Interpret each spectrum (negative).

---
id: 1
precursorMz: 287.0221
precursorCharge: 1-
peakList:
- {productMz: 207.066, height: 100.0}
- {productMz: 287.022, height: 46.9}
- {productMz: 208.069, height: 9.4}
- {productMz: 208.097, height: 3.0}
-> Ion C11H11O7S-, likely [M-H]- of C11H12O7S; structure open. Elutes at 306 s. CE 35.
Peak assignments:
- 207.066 C11H11O4- (loss of SO3)
- 287.022 C11H11O7S- (precursor)
Possible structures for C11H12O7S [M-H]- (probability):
- O=C1CCC(Cc2ccc(OS(=O)(=O)O)c(O)c2)O1, p=11%
- O=C1CCC(Cc2ccc(O)c(OS(=O)(=O)O)c2)O1, p=11%
- other, p=78%

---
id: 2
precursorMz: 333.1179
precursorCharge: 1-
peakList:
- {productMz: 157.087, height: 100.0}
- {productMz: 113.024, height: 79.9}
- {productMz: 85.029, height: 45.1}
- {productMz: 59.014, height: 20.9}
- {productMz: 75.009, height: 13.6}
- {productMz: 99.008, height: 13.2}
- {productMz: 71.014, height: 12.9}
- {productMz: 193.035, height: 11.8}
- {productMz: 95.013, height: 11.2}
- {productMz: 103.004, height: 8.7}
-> Ion C14H21O9-, likely [M-H]- of C14H22O9; structure open. Likely class: Organooxygen compounds. Elutes at 307 s. CE 35.
Peak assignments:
- 59.014 C2H3O2-
- 71.014 C3H3O2-
- 75.009 C2H3O3-
- 85.029 C4H5O2-
- 95.013 C5H3O2-
- 99.008 C4H3O3-
- 103.004 C3H3O4-
- 113.024 C5H5O3-
- 157.087 C8H13O3-
- 193.035 C6H9O7-

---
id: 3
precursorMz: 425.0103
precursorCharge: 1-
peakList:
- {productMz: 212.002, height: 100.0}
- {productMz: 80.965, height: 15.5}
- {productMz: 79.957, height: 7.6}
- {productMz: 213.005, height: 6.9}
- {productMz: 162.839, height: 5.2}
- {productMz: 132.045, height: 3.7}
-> Ion formula C16H13N2O8S2-; adduct and structure open. Likely class: Organic sulfuric acids and derivatives. Elutes at 310 s. CE 35.
Peak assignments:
- 80.965 HO3S-
- 212.002 C8H6NO4S-

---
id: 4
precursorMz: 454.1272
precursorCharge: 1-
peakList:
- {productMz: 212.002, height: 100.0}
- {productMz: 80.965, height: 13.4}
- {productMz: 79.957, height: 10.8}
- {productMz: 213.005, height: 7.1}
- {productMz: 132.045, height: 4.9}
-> Tentative composition C19H24N3O8S-. Elutes at 311 s. CE 35.
Peak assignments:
- 80.965 HO3S-
- 132.045 C8H6NO-
- 212.002 C8H6NO4S-

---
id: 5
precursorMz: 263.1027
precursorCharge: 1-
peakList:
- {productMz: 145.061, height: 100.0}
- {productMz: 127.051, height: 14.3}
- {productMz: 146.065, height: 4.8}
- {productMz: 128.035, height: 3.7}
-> Ion formula C13H15N2O4-; adduct and structure open. Likely class: Carboxylic acids and derivatives. Elutes at 314 s. CE 35.
Peak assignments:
- 127.051 C5H7N2O2-
- 145.061 C5H9N2O3-

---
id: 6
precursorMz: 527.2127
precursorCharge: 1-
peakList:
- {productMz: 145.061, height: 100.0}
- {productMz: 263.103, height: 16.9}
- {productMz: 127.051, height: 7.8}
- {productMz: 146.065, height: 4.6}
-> Ion formula C26H31N4O8-; adduct and structure open. Likely class: Carboxylic acids and derivatives. Elutes at 315 s. CE 35.
Peak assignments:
- 127.051 C5H7N2O2-
- 145.061 C5H9N2O3-
- 263.103 C13H15N2O4-
Possible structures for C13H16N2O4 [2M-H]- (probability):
- Phenylacetylglutamine, NC(=O)CCC(NC(=O)Cc1ccccc1)C(=O)O, p=30%
- other, p=70%

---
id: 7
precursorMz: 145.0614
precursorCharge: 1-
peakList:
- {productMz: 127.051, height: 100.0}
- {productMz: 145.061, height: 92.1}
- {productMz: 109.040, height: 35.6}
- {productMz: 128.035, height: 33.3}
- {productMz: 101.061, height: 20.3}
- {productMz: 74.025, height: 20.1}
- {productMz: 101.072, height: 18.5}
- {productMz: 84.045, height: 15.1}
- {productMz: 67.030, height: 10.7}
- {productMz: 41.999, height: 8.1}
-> Level 2: Glutamine | C5H10N2O3 | [M-H]- | NC(=O)CCC(N)C(=O)O The spectrum does not separate it from Ala-gly (CC(N)C(=O)NCC(=O)O). Belongs to Organic acids and derivatives / Carboxylic acids and derivatives. Co-elutes with scan 5, which gives this ion as a fragment: possibly formed in the source. Elutes at 315 s. CE 35.
Peak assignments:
- 74.025 C2H4NO2- (loss of C3H5NO)
- 84.045 C4H6NO- (loss of CH3NO2)
- 101.072 C4H9N2O- (loss of CO2)
- 109.040 C5H5N2O- (loss of 2 H2O)
- 127.051 C5H7N2O2- (loss of H2O)
- 128.035 C5H6NO3- (loss of NH3)
- 145.061 C5H9N2O3- (precursor)

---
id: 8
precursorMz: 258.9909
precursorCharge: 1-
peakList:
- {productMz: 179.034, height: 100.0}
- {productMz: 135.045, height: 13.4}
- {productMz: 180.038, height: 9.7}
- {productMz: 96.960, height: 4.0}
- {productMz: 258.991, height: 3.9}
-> Ion C9H7O7S-, likely [M-H]- of C9H8O7S; structure open. Elutes at 322 s. CE 35.
Peak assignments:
- 96.960 HO4S-
- 135.045 C8H7O2-
- 179.034 C9H7O4- (loss of SO3)
- 258.991 C9H7O7S- (precursor)
Possible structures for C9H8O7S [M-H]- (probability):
- caffeic acid 3-sulfate, O=C(O)C=Cc1ccc(O)c(OS(=O)(=O)O)c1, p=17%
- Caffeic acid 4-O-sulfate, O=C(O)C=Cc1ccc(OS(=O)(=O)O)c(O)c1, p=17%
- other, p=66%

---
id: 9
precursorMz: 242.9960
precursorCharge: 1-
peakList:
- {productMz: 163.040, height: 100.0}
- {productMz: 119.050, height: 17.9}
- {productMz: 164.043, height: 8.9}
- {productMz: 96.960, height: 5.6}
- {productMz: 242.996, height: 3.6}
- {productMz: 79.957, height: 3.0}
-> Ion C9H7O6S-, likely [M-H]- of C9H8O6S; structure open. Likely class: Cinnamic acids and derivatives. Elutes at 322 s. CE 35.
Peak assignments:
- 96.960 HO4S-
- 119.050 C8H7O-
- 163.040 C9H7O3- (loss of SO3)
- 242.996 C9H7O6S- (precursor)

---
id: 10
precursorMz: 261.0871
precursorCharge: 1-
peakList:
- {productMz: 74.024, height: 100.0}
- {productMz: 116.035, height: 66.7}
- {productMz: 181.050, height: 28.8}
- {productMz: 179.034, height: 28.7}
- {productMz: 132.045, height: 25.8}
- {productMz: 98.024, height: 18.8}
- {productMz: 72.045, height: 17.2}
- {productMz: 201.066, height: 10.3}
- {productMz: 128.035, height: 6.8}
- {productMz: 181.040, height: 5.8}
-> Ion formula C13H13N2O4-; adduct and structure open. Elutes at 322 s. CE 35.
Peak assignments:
- 72.045 C3H6NO-
- 74.024 C2H4NO2-
- 98.024 C4H4NO2-
- 116.035 C4H6NO3-
- 128.035 C5H6NO3-
- 132.045 C8H6NO-
- 179.034 C9H7O4- (loss of C4H6N2)
- 181.050 C9H9O4- (loss of C4H4N2)
- 201.066 C11H9N2O2- (loss of C2H4O2)

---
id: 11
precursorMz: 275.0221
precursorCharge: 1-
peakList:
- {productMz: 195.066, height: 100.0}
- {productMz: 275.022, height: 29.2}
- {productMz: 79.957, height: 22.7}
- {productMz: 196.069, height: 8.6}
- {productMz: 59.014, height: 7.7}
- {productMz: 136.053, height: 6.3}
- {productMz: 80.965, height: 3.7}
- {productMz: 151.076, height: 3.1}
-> [M-H]- of Dihydro-ferulic acid sulfate (C10H12O7S); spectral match. COc1cc(CCC(=O)O)ccc1OS(=O)(=O)O. Compound class: Phenylpropanoic acids. Elutes at 323 s. CE 35.
Peak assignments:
- 59.014 C2H3O2- acetate or sugar cross-ring ion
- 80.965 HO3S-
- 151.076 C9H11O2-
- 195.066 C10H11O4- from *Oc1ccc(CCC(=O)O)cc1OC
- 275.022 C10H11O7S- (precursor)

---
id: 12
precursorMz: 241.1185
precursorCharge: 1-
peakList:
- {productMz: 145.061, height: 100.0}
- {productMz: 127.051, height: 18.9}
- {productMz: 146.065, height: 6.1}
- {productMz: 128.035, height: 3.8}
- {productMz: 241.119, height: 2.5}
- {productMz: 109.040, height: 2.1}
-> Ion formula C11H17N2O4-; adduct and structure open. Likely class: Carboxylic acids and derivatives. Elutes at 325 s. CE 35.
Peak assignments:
- 127.051 C5H7N2O2-
- 145.061 C5H9N2O3- (loss of C6H8O)
- 241.119 C11H17N2O4- (precursor)

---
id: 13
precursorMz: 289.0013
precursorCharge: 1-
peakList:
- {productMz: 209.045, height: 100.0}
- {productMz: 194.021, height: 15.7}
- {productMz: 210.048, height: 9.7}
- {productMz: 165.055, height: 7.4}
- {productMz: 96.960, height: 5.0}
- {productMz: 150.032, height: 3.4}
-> Ion C10H9O8S-, likely [M-H]- of C10H10O8S; structure open. Likely class: Cinnamic acids and derivatives. Elutes at 328 s. CE 35.
Peak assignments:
- 96.960 HO4S-
- 165.055 C9H9O3-
- 194.021 C9H6O5-•
- 209.045 C10H9O5- (loss of SO3)
Possible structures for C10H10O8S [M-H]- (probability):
- COc1cc(C=CC(=O)O)cc(O)c1OS(=O)(=O)O (in silico), p=5%
- COc1cc(C=CC(=O)O)cc(OS(=O)(=O)O)c1O (in silico), p=5%
- other, p=90%

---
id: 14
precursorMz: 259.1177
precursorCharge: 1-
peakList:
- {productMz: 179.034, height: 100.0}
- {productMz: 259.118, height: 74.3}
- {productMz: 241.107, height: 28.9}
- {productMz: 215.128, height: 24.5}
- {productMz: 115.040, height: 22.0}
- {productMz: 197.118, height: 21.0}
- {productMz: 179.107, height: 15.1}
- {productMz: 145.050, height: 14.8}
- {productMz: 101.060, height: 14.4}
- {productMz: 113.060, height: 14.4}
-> Ion formula C12H19O6-; adduct and structure open. Elutes at 329 s. CE 35.
Peak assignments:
- 101.060 C5H9O2-
- 113.060 C6H9O2-
- 115.040 C5H7O3-
- 145.050 C6H9O4-
- 179.034 C9H7O4- (loss of C3H12O2)
- 179.107 C11H15O2- (loss of CH4O4)
- 197.118 C11H17O3- (loss of CH2O3)
- 215.128 C11H19O4- (loss of CO2)
- 241.107 C12H17O5- (loss of H2O)
- 259.118 C12H19O6- (precursor)

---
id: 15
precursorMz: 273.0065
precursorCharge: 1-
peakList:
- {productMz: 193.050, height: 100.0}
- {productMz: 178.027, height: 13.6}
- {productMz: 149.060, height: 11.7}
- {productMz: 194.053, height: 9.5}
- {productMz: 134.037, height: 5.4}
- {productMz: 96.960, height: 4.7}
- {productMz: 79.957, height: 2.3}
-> Ion C10H9O7S-, likely [M-H]- of C10H10O7S; structure open. Likely class: Cinnamic acids and derivatives. Elutes at 329 s. CE 35.
Peak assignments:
- 96.960 HO4S-
- 149.060 C9H9O2-
- 178.027 C9H6O4-•
- 193.050 C10H9O4- (loss of SO3)
Possible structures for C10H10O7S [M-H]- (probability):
- ferulic acid 4-sulfate, COc1cc(C=CC(=O)O)ccc1OS(=O)(=O)O, p=48%
- Isoferulic acid 3-sulfate, COc1ccc(C=CC(=O)O)cc1OS(=O)(=O)O, p=9%
- other, p=43%

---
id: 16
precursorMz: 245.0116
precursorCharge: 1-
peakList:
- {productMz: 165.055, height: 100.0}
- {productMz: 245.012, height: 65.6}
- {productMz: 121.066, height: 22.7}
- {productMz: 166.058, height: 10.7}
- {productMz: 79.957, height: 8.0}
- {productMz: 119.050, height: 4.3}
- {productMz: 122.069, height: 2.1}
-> Ion C9H9O6S-, likely [M-H]- of C9H10O6S; structure open. Elutes at 330 s. CE 35.
Peak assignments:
- 119.050 C8H7O-
- 121.066 C8H9O-
- 165.055 C9H9O3- (loss of SO3)
- 245.012 C9H9O6S- (precursor)
Possible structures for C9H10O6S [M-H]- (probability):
- 2-[4-(sulfooxy)phenyl]propanoic acid, CC(C(=O)O)c1ccc(OS(=O)(=O)O)cc1, p=13%
- 3-[4-(sulfooxy)phenyl]propanoic acid, O=C(O)CCc1ccc(OS(=O)(=O)O)cc1, p=12%
- 3-(3-Hydroxyphenyl)propionic acid sulfate, O=C(O)CCc1cccc(OS(=O)(=O)O)c1, p=11%
- other, p=64%

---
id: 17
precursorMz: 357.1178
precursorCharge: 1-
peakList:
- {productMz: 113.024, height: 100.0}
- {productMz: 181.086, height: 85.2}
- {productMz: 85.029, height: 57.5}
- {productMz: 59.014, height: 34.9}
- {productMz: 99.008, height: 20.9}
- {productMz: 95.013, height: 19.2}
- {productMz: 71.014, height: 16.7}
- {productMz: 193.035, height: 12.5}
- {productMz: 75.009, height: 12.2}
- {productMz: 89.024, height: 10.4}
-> Ion C16H21O9-, likely [M-H]- of C16H22O9; structure open. Elutes at 330 s. CE 35.
Peak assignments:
- 59.014 C2H3O2-
- 71.014 C3H3O2-
- 75.009 C2H3O3-
- 85.029 C4H5O2-
- 89.024 C3H5O3-
- 95.013 C5H3O2-
- 99.008 C4H3O3-
- 113.024 C5H5O3-
- 181.086 C10H13O3-
- 193.035 C6H9O7-

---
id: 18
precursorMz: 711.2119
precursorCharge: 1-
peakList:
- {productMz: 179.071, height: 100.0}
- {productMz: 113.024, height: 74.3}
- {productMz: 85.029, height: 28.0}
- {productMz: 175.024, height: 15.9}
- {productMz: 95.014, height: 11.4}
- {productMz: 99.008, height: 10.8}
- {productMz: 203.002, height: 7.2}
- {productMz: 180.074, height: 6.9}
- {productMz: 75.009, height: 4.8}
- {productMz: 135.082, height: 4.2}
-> Ion formula C32H39O18-; adduct and structure open. Elutes at 333 s. CE 35.
Peak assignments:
- 75.009 C2H3O3-
- 85.029 C4H5O2-
- 95.014 C5H3O2-
- 99.008 C4H3O3-
- 113.024 C5H5O3-
- 135.082 C9H11O-
- 175.024 C6H7O6-
- 179.071 C10H11O3-

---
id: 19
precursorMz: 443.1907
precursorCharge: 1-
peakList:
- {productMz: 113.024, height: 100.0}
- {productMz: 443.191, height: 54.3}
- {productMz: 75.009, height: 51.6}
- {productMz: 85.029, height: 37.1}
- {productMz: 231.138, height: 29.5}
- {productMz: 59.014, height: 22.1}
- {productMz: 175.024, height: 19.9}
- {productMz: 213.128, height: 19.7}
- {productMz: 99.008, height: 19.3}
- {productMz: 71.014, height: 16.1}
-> Ion C21H31O10-, likely [M-H]- of C21H32O10; structure open. Elutes at 339 s. CE 35.
Peak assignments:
- 59.014 C2H3O2-
- 71.014 C3H3O2-
- 75.009 C2H3O3-
- 85.029 C4H5O2-
- 99.008 C4H3O3-
- 113.024 C5H5O3-
- 175.024 C6H7O6-
- 213.128 C15H17O-
- 231.138 C15H19O2-
- 443.191 C21H31O10- (precursor)

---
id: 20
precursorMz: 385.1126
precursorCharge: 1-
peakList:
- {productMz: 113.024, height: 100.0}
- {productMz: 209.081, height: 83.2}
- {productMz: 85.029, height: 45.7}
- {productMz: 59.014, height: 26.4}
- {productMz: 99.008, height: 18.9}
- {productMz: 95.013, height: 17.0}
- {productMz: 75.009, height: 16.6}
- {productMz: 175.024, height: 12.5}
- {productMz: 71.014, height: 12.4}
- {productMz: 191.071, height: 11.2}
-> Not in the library, but it fragments like alpha-CEHC glucuronide (Cc1c(C)c2c(c(C)c1OC1OC(C(=O)O)C(O)C(O)C1O)CCC(C)(CCC(=O)O)O2) offset by -68.0626 = -C5H8. 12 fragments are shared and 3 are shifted. That gives C17H22O10 ([M-H]-). The formula is firmer than the structure. Elutes at 340 s. CE 35.
Peak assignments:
- 59.014 C2H3O2-
- 71.014 C3H3O2-
- 75.009 C2H3O3-
- 85.029 C4H5O2-
- 95.013 C5H3O2-
- 99.008 C4H3O3-
- 113.024 C5H5O3-
- 175.024 C6H7O6-
- 209.081 C11H13O4-

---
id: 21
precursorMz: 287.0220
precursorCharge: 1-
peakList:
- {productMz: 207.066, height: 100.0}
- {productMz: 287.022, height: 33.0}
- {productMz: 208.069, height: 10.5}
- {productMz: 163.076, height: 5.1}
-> Ion C11H11O7S-, likely [M-H]- of C11H12O7S; structure open. Elutes at 342 s. CE 35.
Peak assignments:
- 163.076 C10H11O2-
- 207.066 C11H11O4- (loss of SO3)
- 287.022 C11H11O7S- (precursor)
Possible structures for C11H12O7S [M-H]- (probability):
- O=C1CCC(Cc2ccc(OS(=O)(=O)O)c(O)c2)O1, p=19%
- O=C1CCC(Cc2ccc(O)c(OS(=O)(=O)O)c2)O1, p=12%
- other, p=69%

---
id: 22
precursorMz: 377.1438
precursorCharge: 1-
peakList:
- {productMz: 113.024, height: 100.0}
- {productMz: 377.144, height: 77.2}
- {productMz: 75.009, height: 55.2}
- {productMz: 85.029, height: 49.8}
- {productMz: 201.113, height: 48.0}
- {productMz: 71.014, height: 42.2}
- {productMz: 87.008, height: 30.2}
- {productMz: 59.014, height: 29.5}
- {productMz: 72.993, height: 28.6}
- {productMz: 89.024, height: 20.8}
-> Ion C16H25O10-, likely [M-H]- of C16H26O10; structure open. Elutes at 343 s. CE 35.
Peak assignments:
- 59.014 C2H3O2-
- 71.014 C3H3O2-
- 72.993 C2HO3-
- 75.009 C2H3O3-
- 85.029 C4H5O2-
- 87.008 C3H3O3-
- 89.024 C3H5O3-
- 113.024 C5H5O3-
- 201.113 C10H17O4-
- 377.144 C16H25O10- (precursor)

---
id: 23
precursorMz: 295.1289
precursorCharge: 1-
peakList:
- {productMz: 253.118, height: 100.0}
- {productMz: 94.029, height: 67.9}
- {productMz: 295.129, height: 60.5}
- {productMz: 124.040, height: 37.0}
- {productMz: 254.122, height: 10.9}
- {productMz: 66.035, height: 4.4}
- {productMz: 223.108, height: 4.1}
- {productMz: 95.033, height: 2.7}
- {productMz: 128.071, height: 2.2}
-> Ion C14H19N2O5-, likely [M-H]- of C14H20N2O5; structure open. Likely class: Carboxylic acids and derivatives. Elutes at 343 s. CE 35.
Peak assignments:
- 66.035 C4H4N-
- 94.029 C5H4NO-
- 124.040 C6H6NO2-
- 223.108 C11H15N2O3- (loss of C3H4O2)
- 253.118 C12H17N2O4- (loss of C2H2O)
- 295.129 C14H19N2O5- (precursor)
Possible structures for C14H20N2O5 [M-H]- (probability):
- CC(=O)NC(CCCCn1c(C=O)ccc1CO)C(=O)O (in silico), p=19%
- other, p=81%

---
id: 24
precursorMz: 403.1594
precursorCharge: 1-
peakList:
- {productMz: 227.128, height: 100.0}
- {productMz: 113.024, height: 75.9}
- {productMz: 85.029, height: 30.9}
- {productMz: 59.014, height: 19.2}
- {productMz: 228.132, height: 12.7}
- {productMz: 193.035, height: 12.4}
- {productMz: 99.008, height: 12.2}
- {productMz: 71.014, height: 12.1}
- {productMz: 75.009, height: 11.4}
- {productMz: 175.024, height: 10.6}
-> Ion C18H27O10-, likely [M-H]- of C18H28O10; structure open. Elutes at 345 s. CE 35.
Peak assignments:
- 59.014 C2H3O2-
- 71.014 C3H3O2-
- 75.009 C2H3O3-
- 85.029 C4H5O2-
- 99.008 C4H3O3-
- 113.024 C5H5O3-
- 175.024 C6H7O6-
- 193.035 C6H9O7-
- 227.128 C12H19O4-

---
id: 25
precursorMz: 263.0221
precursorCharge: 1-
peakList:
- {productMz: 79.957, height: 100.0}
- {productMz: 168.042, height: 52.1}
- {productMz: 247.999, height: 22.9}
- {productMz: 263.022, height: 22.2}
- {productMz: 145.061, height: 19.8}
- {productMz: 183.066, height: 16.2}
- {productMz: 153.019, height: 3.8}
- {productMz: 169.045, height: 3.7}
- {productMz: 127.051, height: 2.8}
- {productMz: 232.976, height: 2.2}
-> Ion C9H11O7S-, likely [M-H]- of C9H12O7S; structure open. Likely class: Organic sulfuric acids and derivatives. Elutes at 346 s. CE 35.
Peak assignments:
- 168.042 C8H8O4-•
- 183.066 C9H11O4- (loss of SO3)
- 247.999 C8H8O7S-•
- 263.022 C9H11O7S- (precursor)
Possible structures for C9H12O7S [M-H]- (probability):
- (3,4,5-trimethoxyphenyl) hydrogen sulfate, COc1cc(OS(=O)(=O)O)cc(OC)c1OC (in silico), p=11%
- other, p=89%

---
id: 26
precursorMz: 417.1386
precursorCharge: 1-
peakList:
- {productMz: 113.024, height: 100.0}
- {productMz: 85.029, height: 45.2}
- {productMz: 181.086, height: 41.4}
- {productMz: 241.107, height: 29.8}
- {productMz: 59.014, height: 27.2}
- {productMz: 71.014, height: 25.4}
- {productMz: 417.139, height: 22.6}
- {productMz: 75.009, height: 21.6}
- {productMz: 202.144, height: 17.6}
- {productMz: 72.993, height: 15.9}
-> Ion formula C18H25O11-; adduct and structure open. Elutes at 348 s. CE 35.
Peak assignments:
- 59.014 C2H3O2-
- 71.014 C3H3O2-
- 72.993 C2HO3-
- 75.009 C2H3O3-
- 85.029 C4H5O2-
- 113.024 C5H5O3-
- 181.086 C10H13O3-
- 241.107 C12H17O5-
- 417.139 C18H25O11- (precursor)

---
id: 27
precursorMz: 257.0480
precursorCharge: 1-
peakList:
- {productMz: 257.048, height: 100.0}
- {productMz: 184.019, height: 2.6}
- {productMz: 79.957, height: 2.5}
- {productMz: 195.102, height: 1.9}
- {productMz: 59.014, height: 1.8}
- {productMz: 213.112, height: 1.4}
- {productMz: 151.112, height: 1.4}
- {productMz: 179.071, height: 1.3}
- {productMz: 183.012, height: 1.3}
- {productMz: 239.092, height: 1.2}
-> Ion formula C11H13O5S-; adduct and structure open. Elutes at 349 s. CE 35.
Peak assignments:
- 59.014 C2H3O2-
- 179.071 C10H11O3- (loss of CH2O2S)
- 183.012 C8H7O3S- (loss of C3H6O2)
- 184.019 C8H8O3S-•
- 257.048 C11H13O5S- (precursor)

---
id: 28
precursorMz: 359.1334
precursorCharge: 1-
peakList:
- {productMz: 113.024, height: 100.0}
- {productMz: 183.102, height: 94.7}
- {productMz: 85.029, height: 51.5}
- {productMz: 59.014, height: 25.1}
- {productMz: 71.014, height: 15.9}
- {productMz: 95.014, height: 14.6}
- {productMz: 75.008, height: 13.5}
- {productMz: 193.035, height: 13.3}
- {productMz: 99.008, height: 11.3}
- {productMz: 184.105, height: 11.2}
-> Ion C16H23O9-, likely [M-H]- of C16H24O9; structure open. Elutes at 350 s. CE 35.
Peak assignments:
- 59.014 C2H3O2-
- 71.014 C3H3O2-
- 75.008 C2H3O3-
- 85.029 C4H5O2-
- 95.014 C5H3O2-
- 99.008 C4H3O3-
- 113.024 C5H5O3-
- 183.102 C10H15O3-
- 193.035 C6H9O7-
Possible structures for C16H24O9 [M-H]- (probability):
- CC(=CC1C(C(=O)OC2OC(C(=O)O)C(O)C(O)C2O)C1(C)C)CO, p=12%
- other, p=88%

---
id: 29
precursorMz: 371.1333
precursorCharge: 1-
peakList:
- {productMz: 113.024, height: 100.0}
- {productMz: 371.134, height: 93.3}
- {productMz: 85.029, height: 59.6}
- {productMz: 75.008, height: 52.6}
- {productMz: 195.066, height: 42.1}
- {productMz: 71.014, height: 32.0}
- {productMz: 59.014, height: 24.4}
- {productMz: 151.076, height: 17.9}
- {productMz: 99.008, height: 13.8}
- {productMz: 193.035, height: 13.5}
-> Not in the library, but it fragments like P-cresol glucuronide (Cc1ccc(OC2OC(C(=O)O)C(O)C(O)C2O)cc1) offset by +88.0524 = +C4H8O2. (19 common, 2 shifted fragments) Ion C17H23O9-, neutral C17H24O9. The formula is firmer than the structure. Elutes at 352 s. CE 35.
Peak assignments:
- 59.014 C2H3O2-
- 71.014 C3H3O2-
- 75.008 C2H3O3-
- 85.029 C4H5O2-
- 99.008 C4H3O3-
- 113.024 C5H5O3-
- 371.134 C17H23O9- (precursor)

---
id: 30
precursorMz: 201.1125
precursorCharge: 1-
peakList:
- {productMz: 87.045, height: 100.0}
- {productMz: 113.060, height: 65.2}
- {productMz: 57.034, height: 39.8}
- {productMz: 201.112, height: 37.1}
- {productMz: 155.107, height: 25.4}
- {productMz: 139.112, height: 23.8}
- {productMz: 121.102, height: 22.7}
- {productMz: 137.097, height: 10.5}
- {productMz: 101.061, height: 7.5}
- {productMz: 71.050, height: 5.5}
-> Ion formula C10H17O4-; adduct and structure open. Likely class: Fatty Acyls. Elutes at 354 s. CE 35.
Peak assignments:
- 57.034 C3H5O-
- 71.050 C4H7O-
- 87.045 C4H7O2-
- 101.061 C5H9O2-
- 113.060 C6H9O2- (loss of C4H8O2)
- 121.102 C9H13- (loss of CH4O4)
- 137.097 C9H13O- (loss of CH2O2 + H2O)
- 139.112 C9H15O- (loss of CH2O3)
- 155.107 C9H15O2- (loss of CH2O2)
- 201.112 C10H17O4- (precursor)

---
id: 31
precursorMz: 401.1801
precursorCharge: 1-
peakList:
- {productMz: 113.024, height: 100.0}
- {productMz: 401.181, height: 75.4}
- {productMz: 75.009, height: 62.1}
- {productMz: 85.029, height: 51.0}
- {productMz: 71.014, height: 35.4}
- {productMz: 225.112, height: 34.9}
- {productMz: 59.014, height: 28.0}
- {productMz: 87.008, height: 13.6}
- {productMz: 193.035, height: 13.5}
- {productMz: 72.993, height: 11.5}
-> Ion C19H29O9-, likely [M-H]- of C19H30O9; structure open. Elutes at 354 s. CE 35.
Peak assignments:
- 59.014 C2H3O2-
- 71.014 C3H3O2-
- 72.993 C2HO3-
- 75.009 C2H3O3-
- 85.029 C4H5O2-
- 87.008 C3H3O3-
- 113.024 C5H5O3-
- 193.035 C6H9O7-
- 225.112 C12H17O4-
- 401.181 C19H29O9- (precursor)

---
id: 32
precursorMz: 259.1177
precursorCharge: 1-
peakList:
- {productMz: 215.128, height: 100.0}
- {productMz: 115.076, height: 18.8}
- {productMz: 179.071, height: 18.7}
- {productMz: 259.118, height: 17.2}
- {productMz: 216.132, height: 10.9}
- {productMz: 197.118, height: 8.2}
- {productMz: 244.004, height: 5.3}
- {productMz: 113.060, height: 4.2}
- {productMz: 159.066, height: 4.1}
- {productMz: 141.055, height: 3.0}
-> Ion formula C12H19O6-; adduct and structure open. Elutes at 354 s. CE 35.
Peak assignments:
- 113.060 C6H9O2-
- 115.076 C6H11O2-
- 159.066 C7H11O4-
- 179.071 C10H11O3- (loss of C2H8O3)
- 197.118 C11H17O3- (loss of CH2O3)
- 215.128 C11H19O4- (loss of CO2)
- 259.118 C12H19O6- (precursor)

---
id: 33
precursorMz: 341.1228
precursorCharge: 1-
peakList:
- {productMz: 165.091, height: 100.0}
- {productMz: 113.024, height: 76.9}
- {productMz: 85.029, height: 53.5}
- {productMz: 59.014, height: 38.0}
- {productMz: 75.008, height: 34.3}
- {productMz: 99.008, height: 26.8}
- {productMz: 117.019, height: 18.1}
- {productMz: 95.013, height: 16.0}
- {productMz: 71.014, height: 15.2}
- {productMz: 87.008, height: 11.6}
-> Ion C16H21O8-, likely [M-H]- of C16H22O8; structure open. Elutes at 356 s. CE 35.
Peak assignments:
- 59.014 C2H3O2-
- 71.014 C3H3O2-
- 75.008 C2H3O3-
- 85.029 C4H5O2-
- 87.008 C3H3O3-
- 95.013 C5H3O2-
- 99.008 C4H3O3-
- 113.024 C5H5O3-
- 117.019 C4H5O4-
- 165.091 C10H13O2-

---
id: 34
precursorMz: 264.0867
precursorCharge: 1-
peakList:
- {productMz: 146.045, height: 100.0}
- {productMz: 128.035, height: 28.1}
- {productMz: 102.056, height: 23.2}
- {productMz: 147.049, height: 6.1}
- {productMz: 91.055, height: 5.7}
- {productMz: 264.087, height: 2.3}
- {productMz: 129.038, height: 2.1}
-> N-Phenylacetylglutamic acid, O=C(O)CCC(NC(=O)Cc1ccccc1)C(=O)O; C13H15NO5, [M-H]-. No standard was run. Likely class: Carboxylic acids and derivatives. Elutes at 357 s. CE 35.
Peak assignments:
- 91.055 C7H7- from *Cc1ccccc1
- 102.056 C4H8NO2-
- 128.035 C5H6NO3-
- 146.045 C5H8NO4- from *NC(CCC(=O)O)C(=O)O
- 264.087 C13H14NO5- (precursor)
Possible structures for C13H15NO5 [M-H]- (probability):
- N-Phenylacetylglutamic acid, O=C(O)CCC(NC(=O)Cc1ccccc1)C(=O)O, p=93%
- other, p=7%

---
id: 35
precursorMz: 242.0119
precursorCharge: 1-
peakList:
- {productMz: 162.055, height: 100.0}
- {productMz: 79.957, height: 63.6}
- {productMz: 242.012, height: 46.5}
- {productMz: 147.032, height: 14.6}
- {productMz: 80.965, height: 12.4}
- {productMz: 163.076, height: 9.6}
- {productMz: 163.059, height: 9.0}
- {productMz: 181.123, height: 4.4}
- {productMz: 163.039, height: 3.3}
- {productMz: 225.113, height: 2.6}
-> Ion C9H8NO5S-, likely [M-H]- of C9H9NO5S; structure open. Likely class: Organic sulfuric acids and derivatives. Elutes at 357 s. CE 35.
Peak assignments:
- 80.965 HO3S-
- 147.032 C8H5NO2-•
- 162.055 C9H8NO2- (loss of SO3)
- 242.012 C9H8NO5S- (precursor)
Possible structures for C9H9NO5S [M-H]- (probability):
- (6-methoxy-1H-indol-5-yl) hydrogen sulfate, COc1cc2[nH]ccc2cc1OS(=O)(=O)O, p=19%
- Cn1ccc2cc(OS(=O)(=O)O)c(O)cc21 (in silico), p=7%
- other, p=74%

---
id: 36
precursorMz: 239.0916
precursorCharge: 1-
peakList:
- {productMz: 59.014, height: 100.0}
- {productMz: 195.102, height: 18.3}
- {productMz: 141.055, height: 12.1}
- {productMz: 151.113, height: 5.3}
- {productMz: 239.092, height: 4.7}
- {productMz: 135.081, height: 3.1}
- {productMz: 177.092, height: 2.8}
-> Ion C12H15O5-, likely [M-H]- of C12H16O5; structure open. Elutes at 357 s. CE 35.
Peak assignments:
- 59.014 C2H3O2-
- 141.055 C7H9O3- (loss of C5H6O2)
- 151.113 C10H15O- (loss of C2O4)
- 195.102 C11H15O3- (loss of CO2)
- 239.092 C12H15O5- (precursor)
Possible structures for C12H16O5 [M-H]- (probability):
- O=C(O)CC=CCC1C(=O)CCC1CC(=O)O (in silico), p=12%
- 2-carboxyethyl-5-furanpentanoic acid, O=C(O)CCCCc1ccc(CCC(=O)O)o1, p=7%
- O=C(O)CC1CCC2OC3CC2(CCC3=O)O1, p=7%
- O=C(O)CC1CCC2OC3CC2(CC2OC23)O1, p=5%
- 3-methyl-5-carboxypropyl-2-furanpropanoic acid, Cc1cc(CCCC(=O)O)oc1CCC(=O)O, p=3%
- other, p=66%

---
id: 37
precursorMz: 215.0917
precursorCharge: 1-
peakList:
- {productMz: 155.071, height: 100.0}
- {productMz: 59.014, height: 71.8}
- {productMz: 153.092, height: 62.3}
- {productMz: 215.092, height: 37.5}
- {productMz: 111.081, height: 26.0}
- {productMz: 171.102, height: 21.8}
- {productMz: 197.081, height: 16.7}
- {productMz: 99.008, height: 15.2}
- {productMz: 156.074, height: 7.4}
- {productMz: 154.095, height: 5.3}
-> Ion formula C10H15O5-; adduct and structure open. Elutes at 359 s. CE 35.
Peak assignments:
- 59.014 C2H3O2-
- 99.008 C4H3O3-
- 111.081 C7H11O-
- 153.092 C9H13O2- (loss of CH2O3)
- 155.071 C8H11O3- (loss of C2H4O2)
- 171.102 C9H15O3- (loss of CO2)
- 197.081 C10H13O4- (loss of H2O)
- 215.092 C10H15O5- (precursor)

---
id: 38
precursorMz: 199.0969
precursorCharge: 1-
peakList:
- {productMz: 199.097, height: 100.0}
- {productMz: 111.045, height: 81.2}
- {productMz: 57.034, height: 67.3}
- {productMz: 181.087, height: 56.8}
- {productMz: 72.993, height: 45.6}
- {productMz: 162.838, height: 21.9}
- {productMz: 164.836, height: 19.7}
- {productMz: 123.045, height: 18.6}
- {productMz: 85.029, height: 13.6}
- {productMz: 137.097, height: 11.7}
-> Ion formula C10H15O4-; adduct and structure open. Elutes at 360 s. CE 35.
Peak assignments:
- 57.034 C3H5O-
- 72.993 C2HO3-
- 85.029 C4H5O2-
- 111.045 C6H7O2- (loss of C4H8O2)
- 123.045 C7H7O2- (loss of C3H8O2)
- 137.097 C9H13O- (loss of CH2O3)
- 181.087 C10H13O3- (loss of H2O)
- 199.097 C10H15O4- (precursor)

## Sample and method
MS platform: Thermo Orbitrap Exploris 480
This injection: run type: pooled QC; chromatography: Reversed phase; ACQUITY UPLC HSS C18 (100 x 2.1mm,1.8um); sample source: Solvent Mixture; material: Urine
Title: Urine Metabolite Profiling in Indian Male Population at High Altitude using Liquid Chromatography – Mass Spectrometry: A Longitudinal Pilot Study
